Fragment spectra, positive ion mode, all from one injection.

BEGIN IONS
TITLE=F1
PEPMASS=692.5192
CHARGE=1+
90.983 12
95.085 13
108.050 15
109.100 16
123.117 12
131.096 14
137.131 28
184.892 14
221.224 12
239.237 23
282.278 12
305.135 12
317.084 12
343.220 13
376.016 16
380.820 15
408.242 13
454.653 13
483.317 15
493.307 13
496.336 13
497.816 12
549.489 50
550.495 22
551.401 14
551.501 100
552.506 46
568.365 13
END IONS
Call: PE 32:0, C37H74NO8P, [M+H]+; phosphatidylethanolamine by its class-specific fragments. Sum composition; the individual chains are not resolved. Retention time: 529 s.
Peaks: m/z 551.501 C35H67O4+ | m/z 549.489 C35H65O4+ | m/z 305.135 C10H26O8P+ | m/z 282.278 C18H36NO+ | m/z 239.237 C16H31O+ | m/z 123.117 C9H15+ | m/z 109.100 C8H13+ | m/z 95.085 C7H11+

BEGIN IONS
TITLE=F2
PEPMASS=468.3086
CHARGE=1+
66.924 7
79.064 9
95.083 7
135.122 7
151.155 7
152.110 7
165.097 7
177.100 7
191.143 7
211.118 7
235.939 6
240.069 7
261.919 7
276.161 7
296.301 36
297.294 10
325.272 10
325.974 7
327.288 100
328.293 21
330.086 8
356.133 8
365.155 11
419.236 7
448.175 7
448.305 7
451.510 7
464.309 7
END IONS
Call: lysophosphatidylethanolamine; LPE 17:0; C22H46NO7P; [M+H]+. Retention time: 407 s.
Peaks: m/z 327.288 C20H39O3+ | m/z 325.272 C20H37O3+ | m/z 191.143 C13H19O+

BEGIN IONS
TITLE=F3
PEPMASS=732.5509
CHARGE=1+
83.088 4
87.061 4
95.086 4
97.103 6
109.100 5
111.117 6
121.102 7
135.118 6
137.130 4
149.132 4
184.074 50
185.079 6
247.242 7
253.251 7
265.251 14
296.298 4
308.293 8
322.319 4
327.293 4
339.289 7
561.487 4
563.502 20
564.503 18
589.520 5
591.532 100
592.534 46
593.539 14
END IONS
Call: Ion formula C40H79NO8P+; adduct and structure open. Class: Glycerophospholipids. Estimated probability 0.91. Retention time: 514 s.
Peaks: m/z 591.532 C38H71O4+ | m/z 589.520 C38H69O4+ | m/z 563.502 C36H67O4+ | m/z 561.487 C36H65O4+ | m/z 339.289 C21H39O3+ | m/z 308.293 C20H38NO+ | m/z 265.251 C18H33O+ | m/z 253.251 C17H33O+ | m/z 247.242 C18H31+ | m/z 184.074 C5H15NO4P+ | m/z 149.132 C11H17+ | m/z 121.102 C9H13+ | m/z 111.117 C8H15+ | m/z 109.100 C8H13+

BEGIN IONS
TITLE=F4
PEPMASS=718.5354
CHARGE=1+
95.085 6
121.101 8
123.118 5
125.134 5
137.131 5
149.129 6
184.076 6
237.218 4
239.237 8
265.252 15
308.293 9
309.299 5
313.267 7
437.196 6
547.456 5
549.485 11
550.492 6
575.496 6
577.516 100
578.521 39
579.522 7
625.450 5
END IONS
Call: Ion formula C39H77NO8P+; adduct and structure open. Class: Glycerophospholipids. Estimated probability 0.95. Retention time: 477 s.
Peaks: m/z 577.516 C37H69O4+ | m/z 550.492 C31H69NO4P+ | m/z 549.485 C35H65O4+ | m/z 308.293 C20H38NO+ | m/z 265.252 C18H33O+ | m/z 239.237 C16H31O+ | m/z 184.076 C12H10NO+ | m/z 123.118 C9H15+ | m/z 121.101 C9H13+ | m/z 95.085 C7H11+

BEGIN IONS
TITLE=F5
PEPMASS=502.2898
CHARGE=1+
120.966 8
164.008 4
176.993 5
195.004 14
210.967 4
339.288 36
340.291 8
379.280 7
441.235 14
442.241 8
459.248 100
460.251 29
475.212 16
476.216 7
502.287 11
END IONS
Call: [M+Na]+ of LPE 18:1, C23H46NO7P; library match, given at the level the spectrum supports. (lysophosphatidylethanolamine). Retention time: 398 s.
Peaks: m/z 502.287 precursor | m/z 459.248 C21H41NaO7P+ loss of C2H5N | m/z 441.235 C21H39NaO6P+ loss of C2H7NO | m/z 379.280 C21H40NaO4+ | m/z 176.993 C3H7NaO5P+ | m/z 164.008 C2H8NNaO4P+

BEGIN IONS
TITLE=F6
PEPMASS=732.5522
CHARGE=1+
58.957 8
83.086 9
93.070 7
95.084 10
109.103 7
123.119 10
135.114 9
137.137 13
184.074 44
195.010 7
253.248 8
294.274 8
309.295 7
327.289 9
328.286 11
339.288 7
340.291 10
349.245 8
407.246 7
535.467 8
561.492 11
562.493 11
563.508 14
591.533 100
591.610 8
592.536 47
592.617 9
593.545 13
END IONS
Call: Ion formula C40H79NO8P+; adduct and structure open. Class: Glycerophospholipids. Estimated probability 0.99. Retention time: 479 s.
Peaks: m/z 591.533 C38H71O4+ | m/z 563.508 C39H65NO+• | m/z 562.493 C32H69NO4P+ | m/z 561.492 C39H63NO+• | m/z 339.288 C21H39O3+ | m/z 328.286 C19H38NO3+ | m/z 327.289 C20H39O3+ | m/z 184.074 C5H15NO4P+ | m/z 93.070 C7H9+ | m/z 83.086 C6H11+

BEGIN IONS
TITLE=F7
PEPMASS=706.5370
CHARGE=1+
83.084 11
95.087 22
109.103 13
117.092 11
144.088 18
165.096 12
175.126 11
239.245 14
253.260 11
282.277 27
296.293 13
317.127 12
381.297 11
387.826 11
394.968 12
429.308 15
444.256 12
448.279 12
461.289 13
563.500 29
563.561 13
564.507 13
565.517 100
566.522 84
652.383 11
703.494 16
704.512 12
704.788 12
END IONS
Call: PE 33:0, C38H76NO8P, [M+H]+; phosphatidylethanolamine by its class-specific fragments. Retention time: 535 s.
Peaks: m/z 565.517 C36H69O4+ | m/z 563.500 C36H67O4+ | m/z 448.279 C22H43NO6P+ | m/z 381.297 C23H41O4+ | m/z 296.293 C19H38NO+

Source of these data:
The study covers: Staphylococcus aureus, Staphylococcus haemolyticus, Acinetobacter pittii, Pantoea conspicua
MS platform: maXis
Extract: 50% methanol
Method: C18 reversed phase, positive mode, maXis Impact
Material: bacterial isolate extract
Data set: Metabolome vs Metagenome Project
Accession: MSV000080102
